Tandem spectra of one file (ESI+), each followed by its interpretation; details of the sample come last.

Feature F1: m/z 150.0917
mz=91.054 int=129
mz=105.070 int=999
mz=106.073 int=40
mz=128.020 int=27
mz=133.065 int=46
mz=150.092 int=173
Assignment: Composition C9H12NO+; not identified further. Retention time: 155 s.
Annotated peaks: 91.054 C7H7+; 105.070 C8H9+; 133.065 C9H9O+; 150.092 C9H12NO+ precursor

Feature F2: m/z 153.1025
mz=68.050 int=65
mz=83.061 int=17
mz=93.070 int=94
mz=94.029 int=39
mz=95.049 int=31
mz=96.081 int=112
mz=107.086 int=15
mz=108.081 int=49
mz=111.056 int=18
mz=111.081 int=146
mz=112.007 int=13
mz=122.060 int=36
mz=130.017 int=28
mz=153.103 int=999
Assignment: Composition C8H13N2O+; not identified further. Retention time: 155 s.
Annotated peaks: 68.050 C4H6N+; 83.061 C4H7N2+; 93.070 C7H9+; 94.029 C5H4NO+; 95.049 C6H7O+; 96.081 C6H10N+; 108.081 C7H10N+; 111.056 C5H7N2O+; 111.081 C7H11O+; 122.060 C7H8NO+; 153.103 C8H13N2O+ precursor

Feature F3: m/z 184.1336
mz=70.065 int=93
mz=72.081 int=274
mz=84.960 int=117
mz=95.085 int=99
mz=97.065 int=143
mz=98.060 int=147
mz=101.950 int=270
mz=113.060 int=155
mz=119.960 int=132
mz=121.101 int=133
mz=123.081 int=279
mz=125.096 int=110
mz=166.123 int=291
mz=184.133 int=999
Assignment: Composition C10H18NO2+; not identified further. Retention time: 156 s.
Annotated peaks: 70.065 C4H8N+; 72.081 C4H10N+; 95.085 C7H11+; 97.065 C6H9O+; 98.060 C5H8NO+; 113.060 C6H9O2+; 121.101 C9H13+; 123.081 C8H11O+; 125.096 C8H13O+; 166.123 C10H16NO+; 184.133 C10H18NO2+ precursor

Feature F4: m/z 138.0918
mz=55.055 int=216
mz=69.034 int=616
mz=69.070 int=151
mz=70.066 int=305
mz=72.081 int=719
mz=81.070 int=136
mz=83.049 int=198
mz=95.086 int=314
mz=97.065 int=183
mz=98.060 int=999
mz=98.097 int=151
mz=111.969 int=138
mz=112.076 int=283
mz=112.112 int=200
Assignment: Composition C8H12NO+; not identified further. Retention time: 157 s.
Annotated peaks: 55.055 C4H7+; 69.034 C4H5O+; 69.070 C5H9+; 70.066 C4H8N+; 72.081 C4H10N+; 81.070 C6H9+; 83.049 C5H7O+; 95.086 C7H11+; 97.065 C6H9O+; 98.060 C5H8NO+; 112.076 C6H10NO+

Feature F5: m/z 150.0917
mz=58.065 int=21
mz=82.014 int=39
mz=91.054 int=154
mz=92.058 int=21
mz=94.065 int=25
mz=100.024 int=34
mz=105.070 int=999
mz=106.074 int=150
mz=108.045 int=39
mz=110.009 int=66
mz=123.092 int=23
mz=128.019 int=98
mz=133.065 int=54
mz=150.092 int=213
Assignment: Composition C9H12NO+; not identified further. Retention time: 157 s.
Annotated peaks: 91.054 C7H7+; 105.070 C8H9+; 133.065 C9H9O+; 150.092 C9H12NO+ precursor

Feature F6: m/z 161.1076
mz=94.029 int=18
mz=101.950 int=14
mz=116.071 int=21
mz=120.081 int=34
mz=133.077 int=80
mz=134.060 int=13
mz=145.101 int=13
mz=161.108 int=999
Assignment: Composition C10H13N2+; not identified further. Retention time: 157 s.
Annotated peaks: 120.081 C8H10N+; 133.077 C8H9N2+; 161.108 C10H13N2+ precursor

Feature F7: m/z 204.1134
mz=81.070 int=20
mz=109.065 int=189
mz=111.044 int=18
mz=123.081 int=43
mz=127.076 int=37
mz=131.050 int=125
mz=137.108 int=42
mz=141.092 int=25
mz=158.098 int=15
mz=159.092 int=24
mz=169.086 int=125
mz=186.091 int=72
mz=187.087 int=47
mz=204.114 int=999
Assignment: Composition C11H14N3O+; not identified further. Retention time: 157 s.
Annotated peaks: 81.070 C6H9+; 109.065 C7H9O+; 123.081 C8H11O+; 131.050 C9H7O+; 137.108 C8H13N2+; 159.092 C10H11N2+; 187.087 C11H11N2O+; 204.114 C11H14N3O+ precursor

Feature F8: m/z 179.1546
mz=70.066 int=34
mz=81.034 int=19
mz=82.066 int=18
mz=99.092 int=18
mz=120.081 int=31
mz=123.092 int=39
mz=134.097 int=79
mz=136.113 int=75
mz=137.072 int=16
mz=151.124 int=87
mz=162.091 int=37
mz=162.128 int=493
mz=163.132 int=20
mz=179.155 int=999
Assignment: C11H19N2+; most likely C11H18N2 as [M+H]+. No structure assigned. Retention time: 158 s.
Annotated peaks: 70.066 C4H8N+; 120.081 C8H10N+; 123.092 C7H11N2+; 134.097 C9H12N+; 136.113 C9H14N+; 151.124 C9H15N2+; 162.128 C11H16N+; 179.155 C11H19N2+ precursor

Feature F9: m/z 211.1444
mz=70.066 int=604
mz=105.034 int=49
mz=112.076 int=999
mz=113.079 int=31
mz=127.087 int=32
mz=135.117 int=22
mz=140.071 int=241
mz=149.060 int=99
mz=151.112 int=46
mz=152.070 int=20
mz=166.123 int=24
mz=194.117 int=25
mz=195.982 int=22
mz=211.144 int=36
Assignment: C11H19N2O2+; most likely C11H18N2O2 as [M+H]+. No structure assigned. Retention time: 158 s.
Annotated peaks: 70.066 C4H8N+; 105.034 C7H5O+; 112.076 C6H10NO+; 140.071 C7H10NO2+; 151.112 C10H15O+; 211.144 C11H19N2O2+ precursor

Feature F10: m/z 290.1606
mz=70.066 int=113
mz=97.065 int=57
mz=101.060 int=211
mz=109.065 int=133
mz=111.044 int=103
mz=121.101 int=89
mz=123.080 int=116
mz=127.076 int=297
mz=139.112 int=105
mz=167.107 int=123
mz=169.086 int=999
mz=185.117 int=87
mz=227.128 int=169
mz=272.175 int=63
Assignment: Composition C13H24NO6+; not identified further. Retention time: 158 s.
Annotated peaks: 97.065 C6H9O+; 101.060 C5H9O2+; 109.065 C7H9O+; 111.044 C6H7O2+; 121.101 C9H13+; 123.080 C8H11O+; 127.076 C7H11O2+; 139.112 C9H15O+; 167.107 C10H15O2+; 169.086 C9H13O3+; 185.117 C10H17O3+; 227.128 C12H19O4+

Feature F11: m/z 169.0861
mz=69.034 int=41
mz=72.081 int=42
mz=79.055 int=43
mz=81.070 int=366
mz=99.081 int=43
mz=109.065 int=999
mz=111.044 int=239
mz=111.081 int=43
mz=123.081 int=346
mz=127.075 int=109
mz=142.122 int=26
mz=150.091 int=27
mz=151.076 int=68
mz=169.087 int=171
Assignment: Composition C9H13O3+; not identified further. Retention time: 158 s.
Annotated peaks: 69.034 C4H5O+; 79.055 C6H7+; 81.070 C6H9+; 99.081 C6H11O+; 109.065 C7H9O+; 111.044 C6H7O2+; 111.081 C7H11O+; 123.081 C8H11O+; 127.075 C7H11O2+; 151.076 C9H11O2+; 169.087 C9H13O3+ precursor

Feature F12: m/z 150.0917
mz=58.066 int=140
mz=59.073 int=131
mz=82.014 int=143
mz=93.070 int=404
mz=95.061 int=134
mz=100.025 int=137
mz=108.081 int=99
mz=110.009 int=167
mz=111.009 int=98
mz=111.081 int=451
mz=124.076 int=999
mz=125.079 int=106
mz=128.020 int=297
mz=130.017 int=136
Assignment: Composition C9H12NO+; not identified further. Retention time: 159 s.
Annotated peaks: 58.066 C3H8N+; 93.070 C7H9+; 108.081 C7H10N+; 111.081 C7H11O+; 124.076 C7H10NO+

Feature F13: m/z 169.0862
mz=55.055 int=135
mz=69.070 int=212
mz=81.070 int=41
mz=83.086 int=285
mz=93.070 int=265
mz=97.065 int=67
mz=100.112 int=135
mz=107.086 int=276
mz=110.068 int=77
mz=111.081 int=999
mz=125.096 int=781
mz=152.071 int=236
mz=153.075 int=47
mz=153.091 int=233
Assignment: Composition C9H13O3+; not identified further. Retention time: 159 s.
Annotated peaks: 55.055 C4H7+; 69.070 C5H9+; 81.070 C6H9+; 83.086 C6H11+; 93.070 C7H9+; 97.065 C6H9O+; 107.086 C8H11+; 111.081 C7H11O+; 125.096 C8H13O+

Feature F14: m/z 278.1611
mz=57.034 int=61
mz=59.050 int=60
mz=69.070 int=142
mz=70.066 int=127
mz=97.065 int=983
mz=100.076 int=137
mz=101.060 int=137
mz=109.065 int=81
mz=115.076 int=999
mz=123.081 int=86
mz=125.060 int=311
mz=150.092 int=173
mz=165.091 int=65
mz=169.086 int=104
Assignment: C12H24NO6+; most likely C12H20O6 as [M+NH4]+. No structure assigned. Retention time: 160 s.
Annotated peaks: 57.034 C3H5O+; 59.050 C3H7O+; 69.070 C5H9+; 97.065 C6H9O+; 101.060 C5H9O2+; 109.065 C7H9O+; 115.076 C6H11O2+; 123.081 C8H11O+; 125.060 C7H9O2+; 150.092 C9H12NO+; 165.091 C10H13O2+; 169.086 C9H13O3+

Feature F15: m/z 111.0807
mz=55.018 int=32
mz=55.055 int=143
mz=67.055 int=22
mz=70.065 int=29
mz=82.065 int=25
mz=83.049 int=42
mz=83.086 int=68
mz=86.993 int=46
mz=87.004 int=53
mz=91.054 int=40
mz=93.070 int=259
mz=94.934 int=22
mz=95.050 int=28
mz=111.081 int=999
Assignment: Formula only (level 4): ion C7H11O+; adduct uncertain. May be an in-source fragment of F12. Retention time: 160 s.
Annotated peaks: 55.018 C3H3O+; 55.055 C4H7+; 67.055 C5H7+; 83.049 C5H7O+; 83.086 C6H11+; 93.070 C7H9+; 95.050 C6H7O+; 111.081 C7H11O+ precursor

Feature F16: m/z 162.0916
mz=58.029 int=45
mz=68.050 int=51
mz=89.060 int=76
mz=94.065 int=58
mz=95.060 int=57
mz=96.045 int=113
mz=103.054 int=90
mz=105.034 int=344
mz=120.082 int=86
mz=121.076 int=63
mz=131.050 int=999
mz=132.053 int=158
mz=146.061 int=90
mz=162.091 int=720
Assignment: Composition C10H12NO+; not identified further. Retention time: 160 s.
Annotated peaks: 58.029 C2H4NO+; 68.050 C4H6N+; 94.065 C6H8N+; 96.045 C5H6NO+; 103.054 C8H7+; 105.034 C7H5O+; 120.082 C8H10N+; 131.050 C9H7O+; 146.061 C9H8NO+; 162.091 C10H12NO+ precursor

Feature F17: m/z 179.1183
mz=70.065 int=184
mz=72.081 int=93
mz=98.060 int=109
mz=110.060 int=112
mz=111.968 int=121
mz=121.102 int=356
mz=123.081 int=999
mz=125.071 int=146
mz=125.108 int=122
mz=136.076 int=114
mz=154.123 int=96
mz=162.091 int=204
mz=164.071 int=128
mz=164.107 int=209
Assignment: Composition C10H15N2O+; not identified further. Retention time: 161 s.
Annotated peaks: 70.065 C4H8N+; 72.081 C4H10N+; 98.060 C5H8NO+; 110.060 C6H8NO+; 121.102 C9H13+; 123.081 C8H11O+; 125.071 C6H9N2O+; 125.108 C7H13N2+; 136.076 C8H10NO+; 162.091 C10H12NO+

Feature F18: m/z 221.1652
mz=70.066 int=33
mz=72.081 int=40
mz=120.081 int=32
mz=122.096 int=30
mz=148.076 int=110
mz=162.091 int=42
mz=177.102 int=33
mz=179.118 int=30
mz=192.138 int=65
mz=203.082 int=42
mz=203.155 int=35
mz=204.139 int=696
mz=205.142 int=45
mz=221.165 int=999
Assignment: C13H21N2O+; most likely C13H20N2O as [M+H]+. No structure assigned. Retention time: 162 s.
Annotated peaks: 70.066 C4H8N+; 72.081 C4H10N+; 120.081 C8H10N+; 122.096 C8H12N+; 148.076 C9H10NO+; 162.091 C10H12NO+; 177.102 C10H13N2O+; 179.118 C10H15N2O+; 192.138 C12H18NO+; 203.155 C13H19N2+; 204.139 C13H18NO+; 221.165 C13H21N2O+ precursor

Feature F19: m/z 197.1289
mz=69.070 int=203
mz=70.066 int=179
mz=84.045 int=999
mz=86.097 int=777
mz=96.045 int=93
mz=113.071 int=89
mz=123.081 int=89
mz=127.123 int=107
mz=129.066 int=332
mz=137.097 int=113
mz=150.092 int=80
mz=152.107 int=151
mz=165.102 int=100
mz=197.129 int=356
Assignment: Composition C10H17N2O2+; not identified further. Retention time: 162 s.
Annotated peaks: 69.070 C5H9+; 70.066 C4H8N+; 84.045 C4H6NO+; 86.097 C5H12N+; 96.045 C5H6NO+; 113.071 C5H9N2O+; 123.081 C8H11O+; 127.123 C7H15N2+; 129.066 C5H9N2O2+; 137.097 C9H13O+; 150.092 C9H12NO+; 152.107 C9H14NO+; 165.102 C9H13N2O+; 197.129 C10H17N2O2+ precursor

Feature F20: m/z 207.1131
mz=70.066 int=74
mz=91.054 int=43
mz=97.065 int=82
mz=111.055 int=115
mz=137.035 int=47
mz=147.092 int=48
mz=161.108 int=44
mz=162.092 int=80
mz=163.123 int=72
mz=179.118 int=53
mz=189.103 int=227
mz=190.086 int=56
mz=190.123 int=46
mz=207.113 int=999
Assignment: Composition C11H15N2O2+; not identified further. Retention time: 163 s.
Annotated peaks: 70.066 C4H8N+; 91.054 C7H7+; 97.065 C6H9O+; 111.055 C5H7N2O+; 137.035 C6H5N2O2+; 147.092 C9H11N2+; 161.108 C10H13N2+; 162.092 C10H12NO+; 163.123 C10H15N2+; 179.118 C10H15N2O+; 189.103 C11H13N2O+; 190.086 C11H12NO2+; 207.113 C11H15N2O2+ precursor

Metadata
Organism or sample type: Homo sapiens
Mass spectrometer: Q Exactive
This injection: treatment: hydrogen peroxide bleaching; material: tooth crown (enamel and dentin); method: C18 LC-MS/MS positive mode DDA, Q Exactive
Data set: phase 3 300 human teeth samples
MassIVE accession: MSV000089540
